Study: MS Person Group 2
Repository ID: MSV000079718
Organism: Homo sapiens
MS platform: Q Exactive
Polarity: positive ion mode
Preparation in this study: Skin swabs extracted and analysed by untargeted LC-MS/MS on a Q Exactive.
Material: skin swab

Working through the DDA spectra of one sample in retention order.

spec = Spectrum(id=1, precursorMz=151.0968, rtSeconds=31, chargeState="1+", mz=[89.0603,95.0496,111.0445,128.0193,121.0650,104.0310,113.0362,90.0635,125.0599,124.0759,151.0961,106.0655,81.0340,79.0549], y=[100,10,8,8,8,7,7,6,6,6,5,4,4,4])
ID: Ion C6H15O4+, likely [M+H]+ of C6H14O4; structure open. Estimated probability 0.90.
Chance of each structure for C6H14O4 [M+H]+: Triethylene glycol, OCCOCCOCCO, p=47%; none of these, p=53%

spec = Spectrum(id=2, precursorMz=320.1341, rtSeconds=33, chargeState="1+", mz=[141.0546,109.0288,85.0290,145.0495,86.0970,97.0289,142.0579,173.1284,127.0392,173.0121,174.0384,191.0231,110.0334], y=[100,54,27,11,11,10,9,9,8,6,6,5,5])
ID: Ion C13H22NO8+, likely [M+NH4]+ of C13H18O8; structure open. Class: Organooxygen compounds. Estimated probability 0.97.
Chance of each structure for C13H18O8 [M+NH4]+: Methoxybenzenediol + O-Hex, COc1cc(O)ccc1OC1OC(CO)C(O)C(O)C1O, p=26%; COc1cc(O)cc(OC2OC(CO)C(O)C(O)C2O)c1, p=13%; Tachioside, COc1cc(OC2OC(CO)C(O)C(O)C2O)ccc1O, p=12%; COc1ccc(O)c(OC2OC(CO)C(O)C(O)C2O)c1, p=7%; COc1c(O)cccc1OC1OC(CO)C(O)C(O)C1O, p=6%; none of these, p=36%

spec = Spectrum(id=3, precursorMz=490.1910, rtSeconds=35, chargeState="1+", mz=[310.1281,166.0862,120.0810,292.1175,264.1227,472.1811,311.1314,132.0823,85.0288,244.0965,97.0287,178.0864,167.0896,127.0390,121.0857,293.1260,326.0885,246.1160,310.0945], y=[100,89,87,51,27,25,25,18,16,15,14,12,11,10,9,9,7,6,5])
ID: Ion C21H32NO12+, likely [M+H]+ of C21H31NO12; structure open. Class: Carboxylic acids and derivatives. Estimated probability 0.97.
Chance of each structure for C21H31NO12 [M+H]+: O=C(O)C(Cc1ccccc1)NCC1(O)OCC(O)C(OC2OC(CO)C(O)C(O)C2O)C1O, p=24%; O=C(O)C(Cc1ccccc1)NCC1(O)OC(CO)C(OC2OC(CO)C(O)C(O)C2O)C1O (in silico), p=6%; none of these, p=70%

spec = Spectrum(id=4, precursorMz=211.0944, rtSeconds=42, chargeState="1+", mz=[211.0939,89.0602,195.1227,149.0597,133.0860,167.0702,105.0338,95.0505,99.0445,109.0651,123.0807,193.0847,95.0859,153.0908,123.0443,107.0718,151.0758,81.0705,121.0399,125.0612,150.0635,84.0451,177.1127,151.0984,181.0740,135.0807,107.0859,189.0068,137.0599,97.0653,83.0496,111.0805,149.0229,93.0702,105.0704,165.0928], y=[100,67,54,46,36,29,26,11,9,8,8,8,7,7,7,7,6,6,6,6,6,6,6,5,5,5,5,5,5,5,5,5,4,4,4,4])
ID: Composition C9H16NaO4+; not identified further. Another ion of the same compound would help confirm this. Estimated probability 0.94.

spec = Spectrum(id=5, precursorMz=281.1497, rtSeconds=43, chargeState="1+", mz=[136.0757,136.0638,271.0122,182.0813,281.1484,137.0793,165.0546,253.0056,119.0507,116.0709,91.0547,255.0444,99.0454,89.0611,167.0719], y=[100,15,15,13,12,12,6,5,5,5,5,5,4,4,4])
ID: Ion C14H21N2O4+, likely [M+H]+ of C14H20N2O4; structure open. Class: Carboxylic acids and derivatives. Estimated probability 0.97.

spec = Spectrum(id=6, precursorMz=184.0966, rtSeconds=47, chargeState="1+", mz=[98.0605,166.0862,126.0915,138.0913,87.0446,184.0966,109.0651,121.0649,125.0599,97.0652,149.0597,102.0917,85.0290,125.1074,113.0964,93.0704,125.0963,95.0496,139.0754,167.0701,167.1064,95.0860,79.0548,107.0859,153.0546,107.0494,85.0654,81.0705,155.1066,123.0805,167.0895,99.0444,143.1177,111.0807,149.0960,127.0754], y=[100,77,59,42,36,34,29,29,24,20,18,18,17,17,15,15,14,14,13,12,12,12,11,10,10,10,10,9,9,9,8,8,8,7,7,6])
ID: Composition C9H14NO3+; not identified further. Estimated probability 0.99.

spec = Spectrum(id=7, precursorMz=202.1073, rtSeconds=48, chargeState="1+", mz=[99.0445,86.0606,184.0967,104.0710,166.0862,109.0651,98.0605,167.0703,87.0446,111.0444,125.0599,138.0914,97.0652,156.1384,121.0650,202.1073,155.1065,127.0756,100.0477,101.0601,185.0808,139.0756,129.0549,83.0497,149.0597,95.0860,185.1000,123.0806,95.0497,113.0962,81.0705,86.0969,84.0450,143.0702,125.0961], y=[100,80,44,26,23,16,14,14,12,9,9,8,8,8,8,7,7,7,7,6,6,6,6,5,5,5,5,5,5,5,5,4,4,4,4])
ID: Composition C9H16NO4+; not identified further. Possibly formed in the source. Estimated probability 1.00.

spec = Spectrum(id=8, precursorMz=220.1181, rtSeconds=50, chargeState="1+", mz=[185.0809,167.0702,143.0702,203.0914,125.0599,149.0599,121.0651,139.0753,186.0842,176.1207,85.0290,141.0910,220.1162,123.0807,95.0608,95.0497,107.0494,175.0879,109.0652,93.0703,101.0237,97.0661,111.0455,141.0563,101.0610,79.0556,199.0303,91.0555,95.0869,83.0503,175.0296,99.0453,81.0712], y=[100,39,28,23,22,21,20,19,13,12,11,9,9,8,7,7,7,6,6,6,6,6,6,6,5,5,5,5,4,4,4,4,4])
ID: Composition C9H18NO5+; not identified further. Estimated probability 1.00.

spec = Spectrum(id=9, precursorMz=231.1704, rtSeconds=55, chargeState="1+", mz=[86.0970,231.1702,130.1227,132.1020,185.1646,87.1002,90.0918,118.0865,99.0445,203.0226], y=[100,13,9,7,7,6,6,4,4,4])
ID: Ion C11H23N2O3+, likely [M+H]+ of C11H22N2O3; structure open. Class: Carboxylic acids and derivatives. Estimated probability 0.94.
Chance of each structure for C11H22N2O3 [M+H]+: CCCCNCC(=O)NC(C(=O)O)C(C)C, p=30%; Leucylvaline, CC(C)CC(N)C(=O)NC(C(=O)O)C(C)C, p=12%; H-Ile-Val-OH, CCC(C)C(N)C(=O)NC(C(=O)O)C(C)C, p=7%; Valylleucine, CC(C)CC(NC(=O)C(N)C(C)C)C(=O)O, p=4%; none of these, p=47%

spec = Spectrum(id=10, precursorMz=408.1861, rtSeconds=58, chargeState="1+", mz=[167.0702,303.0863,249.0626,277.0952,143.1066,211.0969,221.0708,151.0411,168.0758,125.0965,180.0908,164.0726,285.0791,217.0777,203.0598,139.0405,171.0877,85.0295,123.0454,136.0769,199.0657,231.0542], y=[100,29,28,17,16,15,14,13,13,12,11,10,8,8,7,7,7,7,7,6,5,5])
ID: Ion C17H30NO10+, likely [M+NH4]+ of C17H26O10; structure open. Estimated probability 0.90.
Chance of each structure for C17H26O10 [M+NH4]+: COc1cc(CC(O)CO)cc(OC)c1OC1OC(CO)C(O)C(O)C1O, p=18%; Todatriol glucoside, COc1cc(CC(O)COC2OC(CO)C(O)C(O)C2O)cc(O)c1OC, p=12%; COc1cc(CC(O)COC2OC(CO)C(O)C(O)C2O)cc(OC)c1O, p=4%; none of these, p=66%

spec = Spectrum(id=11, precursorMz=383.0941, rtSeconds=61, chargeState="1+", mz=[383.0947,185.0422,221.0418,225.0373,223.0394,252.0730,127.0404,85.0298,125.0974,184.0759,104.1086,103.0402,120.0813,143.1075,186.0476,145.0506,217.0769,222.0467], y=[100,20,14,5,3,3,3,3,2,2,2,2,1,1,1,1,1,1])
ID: Ion C15H20NaO10+, likely [M+Na]+ of C15H20O10; structure open. Estimated probability 0.96.
Chance of each structure for C15H20O10 [M+Na]+: Glucosyringic acid, COc1cc(C(=O)O)cc(OC)c1OC1OC(CO)C(O)C(O)C1O, p=6%; Benzoic acid + 1O, 2MeO, O-Hex, COc1cc(C(=O)OC2OC(CO)C(O)C(O)C2O)cc(OC)c1O, p=6%; none of these, p=88%

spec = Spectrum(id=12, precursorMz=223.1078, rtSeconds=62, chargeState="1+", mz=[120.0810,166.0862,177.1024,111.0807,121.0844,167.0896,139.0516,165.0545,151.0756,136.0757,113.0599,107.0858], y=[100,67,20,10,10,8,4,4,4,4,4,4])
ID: [M+H]+ of C11H14N2O3. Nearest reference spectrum Glycyl-L-phenylalanine, NCC(=O)NC(Cc1ccccc1)C(=O)O; the fit is partial, so an isomer is as likely. Class: Carboxylic acids and derivatives.

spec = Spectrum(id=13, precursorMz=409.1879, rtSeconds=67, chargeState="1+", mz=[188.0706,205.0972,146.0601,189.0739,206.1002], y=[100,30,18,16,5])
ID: Composition C22H25N4O4+; not identified further. Class: Indoles and derivatives. Estimated probability 0.99.
Chance of each structure for C11H12N2O2 [2M+H]+: Tryptophan, NC(Cc1c[nH]c2ccccc12)C(=O)O, p=30%; none of these, p=70%

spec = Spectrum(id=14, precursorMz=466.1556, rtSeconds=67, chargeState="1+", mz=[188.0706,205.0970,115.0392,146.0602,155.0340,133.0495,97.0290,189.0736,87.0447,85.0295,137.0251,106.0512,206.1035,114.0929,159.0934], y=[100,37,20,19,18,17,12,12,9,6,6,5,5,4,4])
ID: Composition C18H28NO13+; not identified further. Estimated probability 0.99.

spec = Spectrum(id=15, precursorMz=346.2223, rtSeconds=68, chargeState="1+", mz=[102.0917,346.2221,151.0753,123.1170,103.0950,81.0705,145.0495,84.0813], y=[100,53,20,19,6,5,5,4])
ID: Ion C17H32NO6+, likely [M+H]+ of C17H31NO6; structure open. Estimated probability 0.97.
Chance of each structure for C17H31NO6 [M+H]+: CC1(C)CC(OC(=O)CCC(=O)OCCO)CC(C)(C)N1CCO (in silico), p=16%; CC1(C)CC(OCCOC(=O)CCC(=O)O)CC(C)(C)N1CCO (in silico), p=5%; none of these, p=79%

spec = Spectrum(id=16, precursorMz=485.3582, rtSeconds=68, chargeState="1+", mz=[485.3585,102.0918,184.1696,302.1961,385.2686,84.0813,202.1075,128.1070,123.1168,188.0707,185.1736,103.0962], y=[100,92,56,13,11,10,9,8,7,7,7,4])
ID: Ion C26H49N2O6+, likely [M+H]+ of C26H48N2O6; structure open. Estimated probability 0.97.
Chance of each structure for C26H48N2O6 [M+H]+: CC1(C)CC(OC(=O)CCC(=O)OC2CC(C)(C)N(CCO)C(C)(C)C2)CC(C)(C)N1CCO, p=49%; CCON1C(C)(C)CC(OC(=O)CCC(=O)OC2CC(C)(C)N(OCC)C(C)(C)C2)CC1(C)C, p=5%; none of these, p=46%

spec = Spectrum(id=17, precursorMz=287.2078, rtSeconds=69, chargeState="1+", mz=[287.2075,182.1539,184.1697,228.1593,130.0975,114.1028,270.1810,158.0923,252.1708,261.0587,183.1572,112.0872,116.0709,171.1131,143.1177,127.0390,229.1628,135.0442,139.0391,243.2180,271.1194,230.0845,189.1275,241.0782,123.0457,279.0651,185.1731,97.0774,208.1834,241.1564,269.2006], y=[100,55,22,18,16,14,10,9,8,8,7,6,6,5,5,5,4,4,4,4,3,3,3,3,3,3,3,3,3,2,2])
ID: Best ion formula, uncertain: C13H27N4O3+. Estimated probability 0.57.

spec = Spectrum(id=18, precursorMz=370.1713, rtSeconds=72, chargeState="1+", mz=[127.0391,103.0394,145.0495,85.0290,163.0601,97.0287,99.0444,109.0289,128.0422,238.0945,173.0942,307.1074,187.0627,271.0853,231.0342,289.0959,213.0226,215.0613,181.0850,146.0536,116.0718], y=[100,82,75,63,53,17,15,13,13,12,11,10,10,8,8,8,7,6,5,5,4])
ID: Ion C14H28NO10+, likely [M+NH4]+ of C14H24O10; structure open. Class: Saccharolipids. Estimated probability 0.98.
Chance of each structure for C14H24O10 [M+NH4]+: CCOC1OC(COC(=O)CC(C)(O)CC(=O)O)C(O)C(O)C1O, p=23%; CCOC1OC(CO)C(OC(=O)CC(C)(O)CC(=O)O)C(O)C1O, p=7%; none of these, p=70%
